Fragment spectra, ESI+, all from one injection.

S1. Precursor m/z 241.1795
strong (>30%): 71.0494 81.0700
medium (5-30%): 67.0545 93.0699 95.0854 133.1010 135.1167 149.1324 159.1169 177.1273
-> The ion is C14H25O3+. It comes off at 4.0 min.
Assigned peaks: 67.0545 C5H7+ | 71.0494 C4H7O+ | 81.0700 C6H9+ | 93.0699 C7H9+ | 95.0854 C7H11+ | 135.1167 C10H15+ | 149.1324 C11H17+ loss of C3H8O3 | 159.1169 C12H15+ loss of C2H10O3 | 177.1273 C12H17O+ loss of C2H8O2

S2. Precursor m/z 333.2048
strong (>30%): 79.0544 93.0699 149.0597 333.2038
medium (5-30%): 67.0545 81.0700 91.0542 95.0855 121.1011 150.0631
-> The ion is C20H29O4+. It comes off at 4.0 min.
Assigned peaks: 67.0545 C5H7+ | 79.0544 C6H7+ | 81.0700 C6H9+ | 91.0542 C7H7+ | 93.0699 C7H9+ | 95.0855 C7H11+ | 121.1011 C9H13+ | 149.0597 C9H9O2+ | 333.2038 C20H29O4+ precursor

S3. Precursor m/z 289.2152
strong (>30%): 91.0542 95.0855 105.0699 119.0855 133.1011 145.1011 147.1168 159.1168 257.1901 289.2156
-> The ion is C19H29O2+. It comes off at 4.0 min.
Assigned peaks: 91.0542 C7H7+ | 95.0855 C7H11+ | 105.0699 C8H9+ | 119.0855 C9H11+ | 133.1011 C10H13+ | 145.1011 C11H13+ | 147.1168 C11H15+ | 159.1168 C12H15+ | 257.1901 C18H25O+ loss of CH4O | 289.2156 C19H29O2+ precursor

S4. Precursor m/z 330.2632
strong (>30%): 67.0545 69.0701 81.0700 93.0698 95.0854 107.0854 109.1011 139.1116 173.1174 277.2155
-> C18H36NO4+; most likely C18H32O4 as [M+NH4]+. No structure assigned. It comes off at 3.9 min.
Assigned peaks: 67.0545 C5H7+ | 69.0701 C5H9+ | 81.0700 C6H9+ | 93.0698 C7H9+ | 95.0854 C7H11+ | 107.0854 C8H11+ | 109.1011 C8H13+ | 139.1116 C9H15O+ | 173.1174 C9H17O3+ | 277.2155 C18H29O2+ loss of 2 H2O + NH3

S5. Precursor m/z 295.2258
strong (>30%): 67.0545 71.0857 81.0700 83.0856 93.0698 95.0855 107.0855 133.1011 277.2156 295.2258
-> The ion is C18H31O3+. It comes off at 4.0 min.
Assigned peaks: 67.0545 C5H7+ | 71.0857 C5H11+ | 81.0700 C6H9+ | 83.0856 C6H11+ | 93.0698 C7H9+ | 95.0855 C7H11+ | 107.0855 C8H11+ | 133.1011 C10H13+ | 277.2156 C18H29O2+ loss of H2O | 295.2258 C18H31O3+ precursor

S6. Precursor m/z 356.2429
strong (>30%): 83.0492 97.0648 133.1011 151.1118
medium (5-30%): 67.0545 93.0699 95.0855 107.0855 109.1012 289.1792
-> C19H34NO5+; most likely C19H30O5 as [M+NH4]+. No structure assigned. It comes off at 4.2 min.
Assigned peaks: 67.0545 C5H7+ | 83.0492 C5H7O+ | 93.0699 C7H9+ | 95.0855 C7H11+ | 97.0648 C6H9O+ | 107.0855 C8H11+ | 109.1012 C8H13+ | 133.1011 C10H13+ | 151.1118 C10H15O+ | 289.1792 C18H25O3+ loss of CH9NO2

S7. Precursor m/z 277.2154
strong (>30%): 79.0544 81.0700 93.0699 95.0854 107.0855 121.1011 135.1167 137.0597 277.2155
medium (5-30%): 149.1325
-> The ion is C18H29O2+. It comes off at 4.1 min.
Assigned peaks: 79.0544 C6H7+ | 81.0700 C6H9+ | 93.0699 C7H9+ | 95.0854 C7H11+ | 107.0855 C8H11+ | 121.1011 C9H13+ | 135.1167 C10H15+ | 137.0597 C8H9O2+ | 149.1325 C11H17+ | 277.2155 C18H29O2+ precursor

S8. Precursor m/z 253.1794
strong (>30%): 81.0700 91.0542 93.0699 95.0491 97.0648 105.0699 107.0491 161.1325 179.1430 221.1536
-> C15H25O3+; most likely C15H24O3 as [M+H]+. No structure assigned. It comes off at 4.1 min.
Assigned peaks: 81.0700 C6H9+ | 91.0542 C7H7+ | 93.0699 C7H9+ | 95.0491 C6H7O+ | 97.0648 C6H9O+ | 105.0699 C8H9+ | 107.0491 C7H7O+ | 161.1325 C12H17+ loss of C3H8O3 | 179.1430 C12H19O+ loss of C3H6O2 | 221.1536 C14H21O2+ loss of CH4O

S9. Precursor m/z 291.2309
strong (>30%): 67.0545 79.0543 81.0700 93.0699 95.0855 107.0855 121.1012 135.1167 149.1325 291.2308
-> The ion is C19H31O2+. It comes off at 3.8 min.
Assigned peaks: 67.0545 C5H7+ | 79.0543 C6H7+ | 81.0700 C6H9+ | 93.0699 C7H9+ | 95.0855 C7H11+ | 107.0855 C8H11+ | 121.1012 C9H13+ | 135.1167 C10H15+ | 149.1325 C11H17+ | 291.2308 C19H31O2+ precursor

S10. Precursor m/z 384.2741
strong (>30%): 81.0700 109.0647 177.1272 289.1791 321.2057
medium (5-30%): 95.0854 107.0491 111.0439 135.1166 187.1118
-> C21H38NO5+; most likely C21H34O5 as [M+NH4]+. No structure assigned. It comes off at 4.0 min.
Assigned peaks: 81.0700 C6H9+ | 95.0854 C7H11+ | 107.0491 C7H7O+ | 109.0647 C7H9O+ | 111.0439 C6H7O2+ | 135.1166 C10H15+ | 177.1272 C12H17O+ | 187.1118 C13H15O+ | 289.1791 C18H25O3+ loss of C3H13NO2 | 321.2057 C19H29O4+ loss of C2H9NO

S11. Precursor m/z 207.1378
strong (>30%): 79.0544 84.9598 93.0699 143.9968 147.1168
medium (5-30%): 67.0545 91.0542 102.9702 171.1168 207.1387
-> The ion is C13H19O2+. It comes off at 4.1 min.
Assigned peaks: 67.0545 C5H7+ | 79.0544 C6H7+ | 91.0542 C7H7+ | 93.0699 C7H9+ | 147.1168 C11H15+ loss of C2H4O2 | 171.1168 C13H15+ loss of 2 H2O | 207.1387 C13H19O2+ precursor

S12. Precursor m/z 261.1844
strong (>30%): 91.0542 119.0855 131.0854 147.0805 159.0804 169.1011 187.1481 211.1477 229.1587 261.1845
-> The ion is C17H25O2+. It comes off at 4.1 min.
Assigned peaks: 91.0542 C7H7+ | 119.0855 C9H11+ | 131.0854 C10H11+ | 147.0805 C10H11O+ | 159.0804 C11H11O+ | 187.1481 C14H19+ loss of C3H6O2 | 211.1477 C16H19+ loss of CH6O2 | 229.1587 C16H21O+ loss of CH4O | 261.1845 C17H25O2+ precursor

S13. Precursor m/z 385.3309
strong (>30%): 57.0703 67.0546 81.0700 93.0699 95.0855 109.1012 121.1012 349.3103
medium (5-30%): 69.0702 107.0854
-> Level 3: related to MG 24:1, with -C4H8 (-56.0626 Da). So [M+H]+ of C23H44O4. Reads as C4H8 fewer (shorter chain). The formula is firmer than the structure. It comes off at 3.9 min.
Assigned peaks: 57.0703 C4H9+ | 67.0546 C5H7+ | 69.0702 C5H9+ | 81.0700 C6H9+ | 93.0699 C7H9+ | 95.0855 C7H11+ | 107.0854 C8H11+ | 109.1012 C8H13+ | 121.1012 C9H13+

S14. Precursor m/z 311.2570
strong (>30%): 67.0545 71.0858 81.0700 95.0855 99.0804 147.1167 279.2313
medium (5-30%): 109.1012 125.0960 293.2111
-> The ion is C19H35O3+. Likely class: Fatty Acyls. It comes off at 4.1 min.
Assigned peaks: 67.0545 C5H7+ | 71.0858 C5H11+ | 81.0700 C6H9+ | 95.0855 C7H11+ | 99.0804 C6H11O+ | 109.1012 C8H13+ | 125.0960 C8H13O+ | 147.1167 C11H15+ | 279.2313 C18H31O2+ loss of CH4O

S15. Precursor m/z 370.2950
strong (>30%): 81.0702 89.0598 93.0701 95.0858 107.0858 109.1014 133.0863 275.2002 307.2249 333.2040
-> C21H40NO4+; most likely C21H36O4 as [M+NH4]+. No structure assigned. It comes off at 4.0 min.
Assigned peaks: 81.0702 C6H9+ | 93.0701 C7H9+ | 95.0858 C7H11+ | 107.0858 C8H11+ | 109.1014 C8H13+ | 275.2002 C18H27O2+ loss of C3H13NO2 | 307.2249 C19H31O3+ loss of C2H9NO

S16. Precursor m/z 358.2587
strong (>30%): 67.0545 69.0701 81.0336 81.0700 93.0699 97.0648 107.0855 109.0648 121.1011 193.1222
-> C19H36NO5+; most likely C19H32O5 as [M+NH4]+. No structure assigned. It comes off at 3.9 min.
Assigned peaks: 67.0545 C5H7+ | 69.0701 C5H9+ | 81.0336 C5H5O+ | 81.0700 C6H9+ | 93.0699 C7H9+ | 97.0648 C6H9O+ | 107.0855 C8H11+ | 109.0648 C7H9O+ | 121.1011 C9H13+ | 193.1222 C12H17O2+

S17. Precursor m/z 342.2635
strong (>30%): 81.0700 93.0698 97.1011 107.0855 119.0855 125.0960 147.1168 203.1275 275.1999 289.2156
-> C19H36NO4+; most likely C19H32O4 as [M+NH4]+. No structure assigned. It comes off at 4.1 min.
Assigned peaks: 81.0700 C6H9+ | 93.0698 C7H9+ | 97.1011 C7H13+ | 107.0855 C8H11+ | 119.0855 C9H11+ | 125.0960 C8H13O+ | 147.1168 C11H15+ | 203.1275 C10H19O4+ | 275.1999 C18H27O2+ loss of CH9NO2 | 289.2156 C19H29O2+ loss of 2 H2O + NH3

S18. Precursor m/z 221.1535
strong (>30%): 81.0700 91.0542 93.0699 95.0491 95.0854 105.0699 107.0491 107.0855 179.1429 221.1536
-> The ion is C14H21O2+. It comes off at 4.1 min.
Assigned peaks: 81.0700 C6H9+ | 91.0542 C7H7+ | 93.0699 C7H9+ | 95.0491 C6H7O+ | 95.0854 C7H11+ | 105.0699 C8H9+ | 107.0491 C7H7O+ | 107.0855 C8H11+ | 179.1429 C12H19O+ loss of C2H2O | 221.1536 C14H21O2+ precursor

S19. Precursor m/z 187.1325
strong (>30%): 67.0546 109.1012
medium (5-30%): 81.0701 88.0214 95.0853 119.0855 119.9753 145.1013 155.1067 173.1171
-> C10H19O3+; most likely C10H18O3 as [M+H]+. No structure assigned. It comes off at 4.0 min.
Assigned peaks: 67.0546 C5H7+ | 81.0701 C6H9+ | 95.0853 C7H11+ loss of C3H8O3 | 109.1012 C8H13+ loss of C2H6O3 | 119.0855 C9H11+ loss of CH8O3 | 155.1067 C9H15O2+ loss of CH4O | 173.1171 C9H17O3+ loss of CH2
Possible structures for C10H18O3 [M+H]+ (probability): Methyl 9-oxononanoate, COC(=O)CCCCCCCC=O 0.33 | none of these 0.67

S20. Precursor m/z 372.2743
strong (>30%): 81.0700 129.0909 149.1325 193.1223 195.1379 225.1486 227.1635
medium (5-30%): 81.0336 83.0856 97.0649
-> C20H38NO5+; most likely C20H34O5 as [M+NH4]+. No structure assigned. It comes off at 4.1 min.
Assigned peaks: 81.0336 C5H5O+ | 81.0700 C6H9+ | 83.0856 C6H11+ | 97.0649 C6H9O+ | 129.0909 C7H13O2+ | 149.1325 C11H17+ | 193.1223 C12H17O2+ | 195.1379 C12H19O2+ | 225.1486 C13H21O3+ | 227.1635 C13H23O3+

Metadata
Source given for the study: environmental samples
MS platform: Q Exactive
Preparation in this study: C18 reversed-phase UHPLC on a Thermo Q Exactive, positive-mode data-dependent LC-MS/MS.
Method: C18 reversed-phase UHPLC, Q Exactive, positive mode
Study: EMP 500 Metabolomics
Accession: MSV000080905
